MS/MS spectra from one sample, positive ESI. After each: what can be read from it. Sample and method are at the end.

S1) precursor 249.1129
(249.113, 100.0) = C14H17O4+ (precursor)
(233.125, 5.3)
(231.102, 5.8) = C14H15O3+ (H2O lost)
(205.090, 4.5)
(203.070, 9.3) = C12H11O3+ (C2H6O lost)
(189.089, 6.4)
(187.076, 13.0) = C12H11O2+ (C2H6O2 lost)
(177.019, 4.5) = C9H5O4+ (C5H12 lost)
(175.074, 5.2)
(173.060, 4.3) = C11H9O2+ (C3H8O2 lost)
(171.048, 4.9)
(170.075, 6.7)
(161.097, 9.5) = C11H13O+ (C3H4O3 lost)
(161.059, 5.7)
(160.054, 4.4)
(159.076, 7.7)
(158.072, 4.4)
(157.063, 5.6)
(145.062, 4.9)
(144.057, 17.5) = C10H8O+•
(142.079, 8.2)
(141.069, 6.5) = C11H9+ (C3H8O4 lost)
(131.086, 7.1) = C10H11+ (C4H6O4 lost)
(129.070, 21.3) = C10H9+ (C4H8O4 lost)
(128.061, 15.1) = C10H8+•
(127.052, 5.0)
(117.071, 5.1) = C9H9+ (C5H8O4 lost)
(115.054, 18.4) = C9H7+ (C5H10O4 lost)
Interpretation: The ion is C14H17O4+. Retention 171 s.

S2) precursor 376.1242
(358.112, 10.0) = C15H20NO9+ (H2O lost)
(341.172, 9.4)
(316.105, 5.5)
(280.086, 9.2)
(276.074, 4.9)
(239.071, 6.2)
(238.072, 23.9)
(220.056, 6.4)
(197.051, 4.7)
(196.057, 6.8)
(182.045, 19.0) = C8H8NO4+ (C7H14O6 lost)
(180.040, 8.4)
(179.036, 100.0)
(178.050, 19.5) = C9H8NO3+ (C6H14O7 lost)
(161.027, 5.3)
(152.039, 8.3)
(151.040, 38.0) = C8H7O3+
(150.057, 9.8)
(149.062, 6.9)
(138.053, 7.8)
(135.059, 6.9)
(134.060, 9.3) = C8H8NO+
(134.034, 8.7)
(133.028, 5.0) = C8H5O2+
(132.045, 10.0) = C8H6NO+
(123.044, 8.0) = C7H7O2+
(122.058, 12.4)
(105.033, 5.7) = C7H5O+
Interpretation: Likely formula C15H21NO10 ([M+H]+, ion C15H22NO10+). Retention 148 s.

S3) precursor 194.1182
(194.120, 28.5) = C11H16NO2+ (precursor)
(185.037, 5.9)
(178.052, 4.9)
(177.010, 6.2)
(174.995, 7.6)
(167.021, 7.5)
(165.009, 9.4)
(164.984, 7.6)
(158.049, 4.7)
(146.998, 11.6)
(146.977, 5.6)
(137.048, 7.6)
(133.084, 4.3)
(131.001, 14.1)
(128.988, 8.6)
(121.065, 100.0) = C8H9O+ (C3H7NO lost)
(115.057, 6.5)
(113.064, 4.6)
(112.992, 5.8)
(103.054, 9.8) = C8H7+ (C3H9NO2 lost)
(100.993, 4.1)
(93.069, 14.1) = C7H9+ (C4H7NO2 lost)
(92.939, 4.6)
(91.054, 4.7) = C7H7+ (C4H9NO2 lost)
(91.036, 4.1)
Interpretation: The ion is C11H16NO2+. Retention 46 s.

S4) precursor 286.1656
(286.167, 7.0) = C14H24NO5+ (precursor)
(284.198, 12.1)
(240.160, 9.3) = C13H22NO3+ (CH2O2 lost)
(173.063, 12.0)
(172.061, 100.0) = C7H10NO4+ (C7H14O lost)
(144.066, 26.4) = C6H10NO3+ (C8H14O2 lost)
(142.087, 4.5) = C7H12NO2+ (C7H12O3 lost)
(128.071, 7.8) = C6H10NO2+ (C8H14O3 lost)
(126.055, 7.1) = C6H8NO2+ (C8H16O3 lost)
Interpretation: Likely formula C14H23NO5 ([M+H]+, ion C14H24NO5+). Retention 169 s.

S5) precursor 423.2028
(355.152, 5.5)
(319.123, 13.3)
(301.154, 5.5)
(249.113, 9.0) = C14H17O4+ (C8H14O4 lost)
(223.049, 6.8)
(219.105, 6.1)
(204.043, 11.3)
(193.087, 19.0)
(192.076, 5.5)
(187.076, 6.1) = C12H11O2+
(186.035, 7.2)
(181.086, 6.2) = C10H13O3+
(180.099, 6.0)
(177.086, 5.0)
(168.072, 10.5)
(167.071, 100.0) = C9H11O3+
(163.076, 12.8) = C10H11O2+
(161.061, 5.0)
(148.074, 7.3)
(146.061, 8.0)
(132.082, 7.9)
(131.050, 5.2) = C9H7O+
(124.085, 20.7)
(123.042, 13.0)
(121.064, 7.5)
(119.073, 5.3)
(107.050, 5.6) = C7H7O+
(83.050, 5.7) = C5H7O+
Interpretation: Likely formula C22H30O8 ([M+H]+, ion C22H31O8+). Retention 174 s.
Possible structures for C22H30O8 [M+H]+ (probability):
5,5'-Dimethoxysecoisolariciresinol, COc1cc(CC(CO)C(CO)Cc2cc(OC)c(O)c(OC)c2)cc(OC)c1O: 44%
COc1cc(CC(O)C(O)CC(O)CCc2cc(OC)c(O)c(OC)c2)ccc1O: 7%
not listed: 49%

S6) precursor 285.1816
(285.181, 100.0) = C14H25N2O4+ (precursor)
(268.172, 4.9)
(267.172, 32.4)
(250.161, 3.6)
(249.160, 27.1) = C14H21N2O2+ (2 H2O lost)
(237.164, 3.2)
(221.164, 9.4) = C13H21N2O+ (CH2O2 + H2O lost)
(219.150, 7.0) = C13H19N2O+ (CH6O3 lost)
(177.139, 6.7) = C11H17N2+ (C3H8O4 lost)
(143.122, 9.0)
(142.122, 76.0) = C8H16NO+ (C6H9NO3 lost)
(133.086, 3.8)
(116.069, 6.2)
(89.060, 5.3)
Interpretation: Likely formula C14H24N2O4 ([M+H]+, ion C14H25N2O4+). Likely class: Carboxylic acids and derivatives. Retention 160 s.

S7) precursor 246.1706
(246.171, 87.6) = C12H24NO4+ (precursor)
(187.098, 23.4)
(132.100, 9.2)
(132.029, 18.7) = C4H6NO4+ (C8H18 lost)
(104.034, 6.4) = C3H6NO3+ (C9H18O lost)
(87.099, 12.5)
(86.096, 37.7) = C5H12N+ (C7H12O4 lost)
(86.025, 10.3)
(85.028, 100.0) = C4H5O2+ (C8H19NO2 lost)
(84.081, 4.7) = C5H10N+ (C7H14O4 lost)
Interpretation: The ion is C12H24NO4+. Retention 162 s.

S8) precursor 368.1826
(237.143, 9.8)
(236.141, 100.0) = C14H20O3+•
(218.129, 73.3) = C12H16N3O+ (C5H10O5 lost)
(162.067, 4.3)
(149.056, 8.9) = C4H9N2O4+
(148.050, 26.2) = C7H6N3O+
(137.046, 4.6)
(136.050, 6.2) = C6H6N3O+
(121.063, 5.7)
(91.054, 4.3) = C7H7+
(83.050, 5.4) = C5H7O+
Interpretation: Likely formula C17H25N3O6 ([M+H]+, ion C17H26N3O6+). Likely class: Pyrimidine nucleosides. Retention 177 s.
Possible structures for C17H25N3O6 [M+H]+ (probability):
CCCCCC(O)c1cnc2ccn(C3OC(CO)C(O)C3O)c(=O)n12 (in silico): 15%
not listed: 85%

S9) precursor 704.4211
(704.419, 7.2) = C35H62NO13+ (precursor)
(686.408, 7.2)
(668.401, 18.3) = C35H58NO11+ (2 H2O lost)
(546.333, 10.3)
(528.318, 14.6) = C27H46NO9+ (C8H16O4 lost)
(511.309, 17.6)
(510.308, 64.2) = C27H44NO8+ (C8H18O5 lost)
(382.231, 9.3)
(381.228, 33.9) = C21H33O6+
(363.214, 8.6)
(289.181, 8.1) = C18H25O3+
(288.184, 21.2)
(233.154, 10.1) = C15H21O2+
(193.123, 7.2) = C12H17O2+
(159.103, 9.8)
(148.098, 14.9) = C6H14NO3+
(144.104, 17.3)
(137.097, 9.3) = C9H13O+
(131.089, 10.9)
(130.086, 100.0) = C6H12NO2+
(127.076, 58.6) = C7H11O2+
(123.081, 36.0) = C8H11O+
(115.076, 31.8) = C6H11O2+
(113.060, 6.4) = C6H9O2+
(109.064, 6.7) = C7H9O+
(89.059, 10.7) = C4H9O2+
(88.075, 17.2) = C4H10NO+
(83.049, 80.5) = C5H7O+
Interpretation: Likely formula C35H61NO13 ([M+H]+, ion C35H62NO13+). Retention 183 s.

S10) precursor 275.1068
(275.107, 47.3) = C11H19N2O4S+ (precursor)
(258.104, 6.2)
(257.097, 39.5)
(202.054, 7.5) = C8H12NO3S+ (C3H7NO lost)
(170.083, 10.5) = C11H10N2+•
(156.046, 9.5)
(132.048, 40.9) = C5H10NOS+ (C6H9NO3 lost)
(116.071, 70.2) = C5H10NO2+ (C6H9NO2S lost)
(115.039, 8.2)
(114.037, 100.0) = C5H8NS+ (C6H11NO4 lost)
(99.013, 7.2)
Interpretation: Likely formula C11H18N2O4S ([M+H]+, ion C11H19N2O4S+). Likely class: Carboxylic acids and derivatives. Retention 156 s.

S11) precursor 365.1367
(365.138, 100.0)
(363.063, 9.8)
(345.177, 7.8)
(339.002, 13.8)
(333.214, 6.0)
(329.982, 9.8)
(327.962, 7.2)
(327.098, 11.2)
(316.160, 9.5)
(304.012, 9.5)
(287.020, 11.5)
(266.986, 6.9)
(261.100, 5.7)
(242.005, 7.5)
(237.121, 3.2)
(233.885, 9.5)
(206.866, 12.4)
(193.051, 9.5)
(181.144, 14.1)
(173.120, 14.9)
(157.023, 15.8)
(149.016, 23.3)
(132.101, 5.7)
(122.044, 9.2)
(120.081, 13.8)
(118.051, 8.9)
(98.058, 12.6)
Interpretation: Unassigned. Retention 116 s.

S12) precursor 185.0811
(185.083, 100.0) = C9H13O4+ (precursor)
(170.061, 4.7)
(166.096, 3.5)
(155.035, 8.6) = C7H7O4+ (C2H6 lost)
(154.063, 38.7) = C8H10O3+•
(153.055, 76.8) = C8H9O3+ (CH4O lost)
(139.039, 26.2) = C7H7O3+ (C2H6O lost)
(127.039, 7.4) = C6H7O3+ (C3H6O lost)
(125.060, 41.9) = C7H9O2+ (C2H4O2 lost)
(124.085, 3.1)
(124.051, 4.6)
(111.043, 3.6)
(110.035, 10.5) = C6H6O2+•
(95.014, 5.0) = C5H3O2+ (C4H10O2 lost)
Interpretation: [M+H]+ of C9H12O4. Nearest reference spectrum 3,4,5-Trimethoxyphenol, COc1cc(O)cc(OC)c1OC; the fit is partial, so an isomer is as likely. Retention 163 s.

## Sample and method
Species: Homo sapiens
Instrument: maXis
Preparation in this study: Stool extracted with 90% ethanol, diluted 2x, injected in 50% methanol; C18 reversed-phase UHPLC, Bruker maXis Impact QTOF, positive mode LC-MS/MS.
Treatment: antibiotic use: <1 week
Extract: 90% ethanol
Cesarean delivery: No
Material: stool
Clinical group: rotavirus vaccine responder
Study: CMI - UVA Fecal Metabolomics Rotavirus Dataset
